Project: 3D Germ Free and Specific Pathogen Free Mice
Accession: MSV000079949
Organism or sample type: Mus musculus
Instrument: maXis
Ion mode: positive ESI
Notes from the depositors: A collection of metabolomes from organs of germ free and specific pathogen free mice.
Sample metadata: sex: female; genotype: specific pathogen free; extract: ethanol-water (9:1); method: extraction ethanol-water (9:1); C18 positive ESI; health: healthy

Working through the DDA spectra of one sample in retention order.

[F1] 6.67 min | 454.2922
over 25%: [313.2736 [C19H37O3+ (C2H8NO4P lost)], 314.2747]
up to 25%: [82.0797, 97.1173, 122.1106, 123.1217, 257.2498, 312.2650, 369.1108, 411.2676]
Assignment: Level 3: LPE 16:0 | C21H44NO7P | [M+H]+. Branching and the place of the chain on the backbone are not determined.

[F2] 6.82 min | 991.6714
over 25%: [496.3384 [C24H51NO7P+], 497.3423, 991.6676 [precursor]]
up to 25%: [104.1135, 184.0784, 478.3303, 479.3323, 498.3437, 518.3202, 600.4361]
Assignment: Composition C48H101N2O14P2+; not identified further. Likely class: Glycerophospholipids. (p = 0.97)

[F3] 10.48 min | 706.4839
over 25%: [184.0741 [C5H15NO4P+], 646.4630 [C38H65NO5P+ (C2H4O2 lost)], 706.4799 [precursor]]
up to 25%: [148.0492, 149.0861, 201.1123 [C10H17O4+], 306.1277 [C23H16N+], 371.1624, 651.4831, 658.4221 [C38H61NO6P+ (C2H8O lost)]]
Assignment: ether phosphatidylcholine; PC O-32:7; C40H68NO7P; [M+H]+. Only the total of carbons and double bonds is known.
